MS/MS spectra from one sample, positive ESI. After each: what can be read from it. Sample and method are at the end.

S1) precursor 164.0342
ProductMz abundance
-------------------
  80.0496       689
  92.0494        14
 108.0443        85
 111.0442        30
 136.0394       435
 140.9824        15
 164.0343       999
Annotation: The ion is C8H6NO3+. Retention 102 s.
Assigned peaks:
  80.0496: C5H6N+ (C3O3 lost)
  108.0443: C6H6NO+ (C2O2 lost)
  136.0394: C7H6NO2+ (CO lost)
  164.0343: precursor

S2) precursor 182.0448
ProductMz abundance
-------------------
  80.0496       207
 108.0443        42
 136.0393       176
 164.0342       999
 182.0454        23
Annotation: Ion C8H8NO4+, likely [M+H]+ of C8H7NO4; structure open. Retention 103 s.
Ranked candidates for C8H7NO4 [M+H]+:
  4-aminophthalic acid, Nc1ccc(C(=O)O)c(C(=O)O)c1 0.15
  DIBOA, O=C1C(O)Oc2ccccc2N1O 0.14
  not listed 0.71
Assigned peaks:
  80.0496: C5H6N+
  108.0443: C6H6NO+ (C2H2O3 lost)
  136.0393: C7H6NO2+ (CH2O2 lost)
  164.0342: C8H6NO3+ (H2O lost)
  182.0454: precursor

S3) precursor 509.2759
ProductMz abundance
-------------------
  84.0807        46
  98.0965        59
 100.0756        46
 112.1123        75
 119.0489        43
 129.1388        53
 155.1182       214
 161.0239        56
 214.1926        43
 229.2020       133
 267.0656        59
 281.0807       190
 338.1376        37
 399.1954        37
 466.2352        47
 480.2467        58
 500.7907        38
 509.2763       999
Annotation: Ion C28H37N4O5+, likely [M+H]+ of C28H36N4O5; structure open. Retention 105 s.
Assigned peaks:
  84.0807: C5H10N+
  98.0965: C6H12N+
  100.0756: C5H10NO+
  112.1123: C7H14N+
  119.0489: C8H7O+
  129.1388: C7H17N2+
  155.1182: C8H15N2O+
  161.0239: C9H5O3+
  229.2020: C11H25N4O+
  281.0807: C17H13O4+
  338.1376: C20H20NO4+
  466.2352: C26H32N3O5+ (C2H5N lost)
  480.2467: C27H34N3O5+ (CH3N lost)
  509.2763: precursor

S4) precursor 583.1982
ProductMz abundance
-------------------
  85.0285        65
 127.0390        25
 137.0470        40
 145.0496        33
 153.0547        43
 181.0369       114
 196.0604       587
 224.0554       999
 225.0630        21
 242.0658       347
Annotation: Ion C22H35N2O16+, likely [M+NH4]+ of C22H31NO16; structure open. Retention 106 s.
Assigned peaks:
  85.0285: C4H5O2+
  153.0547: C8H9O3+
  181.0369: C8H7NO4+•
  196.0604: C9H10NO4+
  224.0554: C10H10NO5+
  242.0658: C10H12NO6+

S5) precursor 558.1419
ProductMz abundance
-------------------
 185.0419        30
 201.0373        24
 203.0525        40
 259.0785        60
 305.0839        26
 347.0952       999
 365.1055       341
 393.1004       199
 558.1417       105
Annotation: Ion C21H29NNaO15+, likely [M+Na]+ of C21H29NO15; structure open. Retention 107 s.
Ranked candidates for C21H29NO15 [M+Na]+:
  COc1ccc2c(c1)OC(OC1OC(COC3OC(CO)C(O)C(O)C3O)C(O)C(O)C1O)C(=O)N2O (in silico) 0.07
  COc1ccc2c(c1)OC(OC1OC(CO)C(OC3OC(CO)C(O)C(O)C3O)C(O)C1O)C(=O)N2O (in silico) 0.05
  not listed 0.88
Assigned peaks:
  259.0785: C9H16NaO7+
  347.0952: C12H20NaO10+
  365.1055: C12H22NaO11+
  393.1004: C13H22NaO12+
  558.1417: precursor

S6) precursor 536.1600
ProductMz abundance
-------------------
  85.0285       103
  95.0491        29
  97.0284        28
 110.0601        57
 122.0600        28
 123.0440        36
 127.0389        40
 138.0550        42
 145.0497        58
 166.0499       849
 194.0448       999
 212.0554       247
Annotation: The ion is C21H30NO15+. Retention 107 s.
Assigned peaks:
  85.0285: C4H5O2+
  110.0601: C6H8NO+
  127.0389: C6H7O3+
  138.0550: C7H8NO2+
  145.0497: C6H9O4+
  166.0499: C8H8NO3+
  194.0448: C9H8NO4+
  212.0554: C9H10NO5+

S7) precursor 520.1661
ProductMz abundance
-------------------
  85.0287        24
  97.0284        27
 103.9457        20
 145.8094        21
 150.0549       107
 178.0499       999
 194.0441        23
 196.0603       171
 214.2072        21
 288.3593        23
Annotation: The ion is C21H30NO14+. Retention 108 s.
Assigned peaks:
  150.0549: C8H8NO2+
  178.0499: C9H8NO3+
  196.0603: C9H10NO4+

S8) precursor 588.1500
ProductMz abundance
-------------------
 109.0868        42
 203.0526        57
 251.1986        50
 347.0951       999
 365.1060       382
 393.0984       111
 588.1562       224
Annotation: Ion C22H31NNaO16+, likely [M+Na]+ of C22H31NO16; structure open. Retention 108 s.
Assigned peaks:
  203.0526: C6H12NaO6+
  347.0951: C12H20NaO10+
  393.0984: C13H22NaO12+
  588.1562: precursor

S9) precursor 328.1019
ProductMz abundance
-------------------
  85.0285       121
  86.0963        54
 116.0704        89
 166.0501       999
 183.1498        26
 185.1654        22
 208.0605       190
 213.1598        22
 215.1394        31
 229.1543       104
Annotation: Ion C14H18NO8+, likely [M+H]+ of C14H17NO8; structure open. Retention 110 s.
Assigned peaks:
  85.0285: C4H5O2+
  86.0963: C5H12N+
  116.0704: C5H10NO2+
  166.0501: C8H8NO3+
  208.0605: C10H10NO4+

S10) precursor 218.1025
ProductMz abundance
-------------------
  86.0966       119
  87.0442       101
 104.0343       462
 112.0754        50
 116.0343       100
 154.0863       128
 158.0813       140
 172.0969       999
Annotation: Ion C9H16NO5+, likely [M+H]+ of C9H15NO5; structure open. Class: Carboxylic acids and derivatives. Retention 111 s.
Ranked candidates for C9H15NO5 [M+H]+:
  2-[(2-carboxyacetyl)amino]-3-methylpentanoic acid, CCC(C)C(NC(=O)CC(=O)O)C(=O)O (in silico) 0.12
  2-[(2-carboxyacetyl)amino]-4-methylpentanoic acid, CC(C)CC(NC(=O)CC(=O)O)C(=O)O (in silico) 0.03
  not listed 0.85
Assigned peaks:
  86.0966: C5H12N+
  87.0442: C4H7O2+
  104.0343: C3H6NO3+
  112.0754: C6H10NO+
  116.0343: C4H6NO3+
  154.0863: C8H12NO2+ (CH2O2 + H2O lost)
  158.0813: C7H12NO3+ (C2H4O2 lost)
  172.0969: C8H14NO3+ (CH2O2 lost)

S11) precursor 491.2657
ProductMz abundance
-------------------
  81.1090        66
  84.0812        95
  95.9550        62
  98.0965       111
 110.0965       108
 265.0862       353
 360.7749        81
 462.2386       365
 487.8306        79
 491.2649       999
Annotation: The ion is C28H35N4O4+. Retention 111 s.
Ranked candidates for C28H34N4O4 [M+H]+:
  O=C1CC2NCCCNC=CCCN(CCCN1)C(=O)C1c3cc2ccc3OC1c1ccc(O)cc1 (in silico) 0.13
  not listed 0.87
Assigned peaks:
  84.0812: C5H10N+
  98.0965: C6H12N+
  110.0965: C7H12N+
  265.0862: C17H13O3+
  462.2386: C27H32N3O4+ (CH3N lost)
  491.2649: precursor

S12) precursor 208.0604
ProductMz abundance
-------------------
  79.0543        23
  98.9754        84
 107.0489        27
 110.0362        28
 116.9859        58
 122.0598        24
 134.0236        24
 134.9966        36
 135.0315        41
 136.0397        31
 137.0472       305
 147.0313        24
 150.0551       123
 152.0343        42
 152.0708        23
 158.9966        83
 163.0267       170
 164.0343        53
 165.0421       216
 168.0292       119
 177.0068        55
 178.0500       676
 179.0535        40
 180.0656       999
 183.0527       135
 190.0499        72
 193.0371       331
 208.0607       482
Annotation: The ion is C10H10NO4+. Retention 115 s.
Assigned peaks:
  137.0472: C7H7NO2+•
  150.0551: C8H8NO2+ (C2H2O2 lost)
  152.0343: C7H6NO3+ (C3H4O lost)
  163.0267: C8H5NO3+•
  164.0343: C8H6NO3+ (C2H4O lost)
  165.0421: C8H7NO3+•
  168.0292: C7H6NO4+ (C3H4 lost)
  178.0500: C9H8NO3+ (CH2O lost)
  180.0656: C9H10NO3+ (CO lost)
  183.0527: C8H9NO4+•
  190.0499: C10H8NO3+ (H2O lost)
  193.0371: C9H7NO4+•
  208.0607: precursor

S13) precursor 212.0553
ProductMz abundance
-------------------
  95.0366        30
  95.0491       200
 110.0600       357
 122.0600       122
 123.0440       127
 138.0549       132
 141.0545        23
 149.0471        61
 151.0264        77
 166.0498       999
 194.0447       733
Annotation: The ion is C9H10NO5+. Retention 117 s.
Assigned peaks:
  95.0491: C6H7O+
  110.0600: C6H8NO+
  122.0600: C7H8NO+ (C2H2O4 lost)
  123.0440: C7H7O2+ (C2H3NO3 lost)
  138.0549: C7H8NO2+ (C2H2O3 lost)
  166.0498: C8H8NO3+ (CH2O2 lost)
  194.0447: C9H8NO4+ (H2O lost)

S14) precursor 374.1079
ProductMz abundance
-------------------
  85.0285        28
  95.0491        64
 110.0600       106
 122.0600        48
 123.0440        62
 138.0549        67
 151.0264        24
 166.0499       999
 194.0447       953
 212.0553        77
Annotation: Level 3: C15H19NO10 | [M+H]+ | DIMBOA + O-Hex or isomer | COc1ccc2c(c1)OC(OC1OC(CO)C(O)C(O)C1O)C(=O)N2O. Retention 117 s.
Assigned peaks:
  85.0285: C4H5O2+
  95.0491: C6H7O+
  110.0600: C6H8NO+
  122.0600: C7H8NO+
  138.0549: C7H8NO2+
  166.0499: C8H8NO3+
  194.0447: C9H8NO4+
  212.0553: C9H10NO5+

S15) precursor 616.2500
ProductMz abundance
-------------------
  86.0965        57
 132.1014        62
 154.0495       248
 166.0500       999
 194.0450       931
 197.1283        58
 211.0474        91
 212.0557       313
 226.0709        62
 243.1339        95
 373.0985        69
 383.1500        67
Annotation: Not annotated. Retention 118 s.

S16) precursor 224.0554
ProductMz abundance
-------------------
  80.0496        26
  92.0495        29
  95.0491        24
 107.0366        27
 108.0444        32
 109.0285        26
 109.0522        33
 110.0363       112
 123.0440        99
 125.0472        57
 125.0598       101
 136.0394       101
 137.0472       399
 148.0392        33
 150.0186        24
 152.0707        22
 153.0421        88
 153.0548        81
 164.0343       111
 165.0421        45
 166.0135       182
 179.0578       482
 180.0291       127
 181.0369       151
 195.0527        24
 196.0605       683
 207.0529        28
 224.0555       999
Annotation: The ion is C10H10NO5+. Retention 118 s.
Assigned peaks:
  92.0495: C6H6N+
  108.0444: C6H6NO+
  110.0363: C6H6O2+•
  123.0440: C7H7O2+
  125.0598: C7H9O2+ (C3HNO3 lost)
  136.0394: C7H6NO2+ (C3H4O3 lost)
  137.0472: C7H7NO2+•
  148.0392: C8H6NO2+ (C2H4O3 lost)
  153.0421: C7H7NO3+•
  153.0548: C8H9O3+ (C2HNO2 lost)
  164.0343: C8H6NO3+ (C2H4O2 lost)
  166.0135: C7H4NO4+ (C3H6O lost)
  179.0578: C9H9NO3+•
  180.0291: C8H6NO4+ (C2H4O lost)
  181.0369: C8H7NO4+•
  196.0605: C9H10NO4+ (CO lost)
  224.0555: precursor

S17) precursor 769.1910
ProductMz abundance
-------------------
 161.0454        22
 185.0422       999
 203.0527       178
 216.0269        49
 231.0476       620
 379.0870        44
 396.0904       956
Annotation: The ion is C30H38N2NaO20+. Retention 119 s.
Assigned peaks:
  185.0422: C6H10NaO5+
  203.0527: C6H12NaO6+
  216.0269: C9H7NNaO4+
  231.0476: C7H12NaO7+

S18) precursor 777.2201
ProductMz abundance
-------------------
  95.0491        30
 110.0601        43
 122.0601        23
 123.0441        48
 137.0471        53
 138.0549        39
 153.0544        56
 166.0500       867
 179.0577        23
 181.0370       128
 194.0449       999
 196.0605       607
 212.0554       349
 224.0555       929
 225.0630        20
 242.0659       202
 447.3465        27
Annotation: Unassigned. Retention 120 s.

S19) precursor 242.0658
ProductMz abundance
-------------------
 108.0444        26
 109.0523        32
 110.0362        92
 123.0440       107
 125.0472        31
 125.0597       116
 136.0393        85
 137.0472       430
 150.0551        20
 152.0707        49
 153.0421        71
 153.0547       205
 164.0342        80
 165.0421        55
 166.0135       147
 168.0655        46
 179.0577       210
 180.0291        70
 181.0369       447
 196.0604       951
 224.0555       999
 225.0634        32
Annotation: The ion is C10H12NO6+. Retention 120 s.
Assigned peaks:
  123.0440: C7H7O2+
  125.0597: C7H9O2+
  136.0393: C7H6NO2+
  137.0472: C7H7NO2+•
  152.0707: C8H10NO2+ (C2H2O4 lost)
  153.0547: C8H9O3+ (C2H3NO3 lost)
  164.0342: C8H6NO3+ (C2H6O3 lost)
  166.0135: C7H4NO4+ (C3H8O2 lost)
  168.0655: C8H10NO3+ (C2H2O3 lost)
  179.0577: C9H9NO3+•
  180.0291: C8H6NO4+ (C2H6O2 lost)
  181.0369: C8H7NO4+•
  196.0604: C9H10NO4+ (CH2O2 lost)
  224.0555: C10H10NO5+ (H2O lost)

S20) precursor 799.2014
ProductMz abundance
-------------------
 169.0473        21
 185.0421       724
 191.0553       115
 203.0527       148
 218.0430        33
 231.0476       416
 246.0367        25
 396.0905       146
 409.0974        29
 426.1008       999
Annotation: Unassigned. Retention 120 s.

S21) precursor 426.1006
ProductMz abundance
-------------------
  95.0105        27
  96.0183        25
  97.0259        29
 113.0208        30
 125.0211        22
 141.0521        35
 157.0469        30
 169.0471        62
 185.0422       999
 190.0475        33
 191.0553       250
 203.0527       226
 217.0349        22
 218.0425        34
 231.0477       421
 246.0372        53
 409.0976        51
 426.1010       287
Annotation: Ion C16H21NNaO11+, likely [M+Na]+ of C16H21NO11; structure open. Retention 120 s.
Ranked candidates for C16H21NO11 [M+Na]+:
  COc1ccc2c(c1OC)OC(OC1OC(CO)C(O)C(O)C1O)C(=O)N2O 0.46
  COc1ccc2c(c1)OC(O)(C1(O)C(O)OC(CO)C(O)C1O)C(=O)N2OC 0.05
  COc1cc2c(cc1OC)N(O)C(=O)C(OC1OC(CO)C(O)C(O)C1O)O2 (in silico) 0.04
  COc1c(CO)ccc2c1OC(OC1OC(CO)C(O)C(O)C1O)C(=O)N2O 0.04
  not listed 0.41
Assigned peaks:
  169.0471: C6H10NaO4+
  185.0422: C6H10NaO5+
  191.0553: C7H11O6+
  203.0527: C6H12NaO6+
  231.0477: C7H12NaO7+
  246.0372: C10H9NNaO5+
  426.1010: precursor

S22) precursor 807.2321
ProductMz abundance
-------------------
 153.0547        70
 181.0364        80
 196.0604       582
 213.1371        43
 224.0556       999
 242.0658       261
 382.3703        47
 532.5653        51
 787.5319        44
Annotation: The ion is C32H43N2O22+. Retention 121 s.
Ranked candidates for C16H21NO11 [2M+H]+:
  COc1ccc2c(c1OC)OC(OC1OC(CO)C(O)C(O)C1O)C(=O)N2O 0.30
  not listed 0.70
Assigned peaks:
  153.0547: C8H9O3+
  196.0604: C9H10NO4+
  224.0556: C10H10NO5+
  242.0658: C10H12NO6+

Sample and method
Species: Zea mays, Bacillus subtilis
Mass spectrometer: Q-Exactive
Preparation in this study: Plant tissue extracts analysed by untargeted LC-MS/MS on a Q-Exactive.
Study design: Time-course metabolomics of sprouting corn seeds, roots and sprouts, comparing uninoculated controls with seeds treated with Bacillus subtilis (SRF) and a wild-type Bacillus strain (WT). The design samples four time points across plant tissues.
Time: time point T2
Material: root
Title: Corn Time Laps II
Accession: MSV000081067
